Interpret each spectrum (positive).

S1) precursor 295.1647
119.0523:13 123.1163:3 136.0758:100[C8H10NO+ loss of C7H13NO3] 137.0798:10 145.1019:3 169.0963:3 279.1161:6
Interpretation: Ion C15H23N2O4+, likely [M+H]+ of C15H22N2O4; structure open. Class: Carboxylic acids and derivatives. Elutes at 2.1 min.

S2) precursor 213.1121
103.0551:17[C8H7+ loss of C3H10O4] 105.0699:87[C8H9+ loss of C3H8O4] 107.0849:100[C8H11+ loss of C3H6O4] 116.0624:18[C9H8+•] 119.0848:63[C9H11+ loss of C2H6O4] 121.0987:51 123.0805:26[C8H11O+ loss of C3H6O3] 131.0857:23[C10H11+ loss of CH6O4] 135.0806:51[C9H11O+ loss of C2H6O3] 147.0795:23[C10H11O+ loss of CH6O3] 149.0955:45[C10H13O+ loss of CH2O2 + H2O] 151.0744:17[C9H11O2+ loss of C2H6O2] 153.0876:16 159.0822:15 162.0587:19 177.0894:20 196.1018:17 213.1161:31
Interpretation: The ion is C11H17O4+. Elutes at 2.1 min.

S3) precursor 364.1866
102.0523:7 116.0707:50[C5H10NO2+] 120.0808:78[C8H10N+] 121.0837:9 136.0776:8 155.0573:7 159.0936:9 169.1345:15 176.1066:100[C11H14NO+ loss of C7H12N2O4] 177.1131:9 180.1031:8 186.0941:15 199.1089:9 217.1192:17[C9H17N2O4+ loss of C9H9NO] 221.1262:28 227.1051:9 233.1355:7 364.1885:10[C18H26N3O5+ precursor]
Interpretation: Ion C18H26N3O5+, likely [M+H]+ of C18H25N3O5; structure open. Class: Carboxylic acids and derivatives. Elutes at 2.3 min.
Possible structures for C18H25N3O5 [M+H]+ (probability): Phe-Thr-Pro, CC(O)C(NC(=O)C(N)Cc1ccccc1)C(=O)N1CCCC1C(=O)O 53%; Thr-Phe-Pro, CC(O)C(N)C(=O)NC(Cc1ccccc1)C(=O)N1CCCC1C(=O)O 11%; not listed 36%

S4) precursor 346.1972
98.0257:4 127.0862:14[C6H11N2O+] 128.0693:5 141.1020:5[C7H13N2O+] 142.0863:42[C7H12NO2+] 156.1020:6[C8H14NO2+ loss of C7H14N2O4] 166.0851:5 169.0977:14[C8H13N2O2+ loss of C7H15NO4] 170.0829:6 173.0920:4[C7H13N2O3+ loss of C8H15NO3] 183.1125:4[C9H15N2O2+ loss of C6H13NO4] 187.1073:100[C8H15N2O3+ loss of C7H13NO3] 188.1124:5 201.1243:17 212.0901:5 229.1182:6[C10H17N2O4+ loss of C5H11NO2] 231.1324:5 344.1765:5
Interpretation: Ion C15H28N3O6+, likely [M+H]+ of C15H27N3O6; structure open. Class: Polypeptides. Elutes at 2.5 min.
Possible structures for C15H27N3O6 [M+H]+ (probability): Asp-Val-Leu, CC(C)CC(NC(=O)C(NC(=O)C(N)CC(=O)O)C(C)C)C(=O)O 17%; Asp-Val-Ile, CCC(C)C(NC(=O)C(NC(=O)C(N)CC(=O)O)C(C)C)C(=O)O 8%; not listed 75%

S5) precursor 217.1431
105.0690:21[C8H9+ loss of C3H12O4] 106.0761:4 107.0869:6 119.0862:4[C9H11+ loss of C2H10O4] 121.1012:100[C9H13+ loss of C2H8O4] 122.1050:14 135.1165:8[C10H15+ loss of CH6O4] 181.1214:7[C11H17O2+ loss of 2 H2O]
Interpretation: Ion C11H21O4+, likely [M+H]+ of C11H20O4; structure open. Elutes at 2.6 min.

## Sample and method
Organism or sample type: Atta texana
Acquired on: maXis
Study design: A laboratory Atta texana fungus garden fed maple leaves was deconstructed into maple leaves, four fungus garden layers (A to D, top to bottom) and three trash locations (top, middle, bottom). Extracts were profiled by LC-MS/MS to map how molecules change as plant material passes through the garden.
Sample: method: C18 reversed phase LC, maXis Q-TOF, ESI positive; extract: dichloromethane-methanol (2:1); material: fungus garden; setting: fungus garden layer A
Project: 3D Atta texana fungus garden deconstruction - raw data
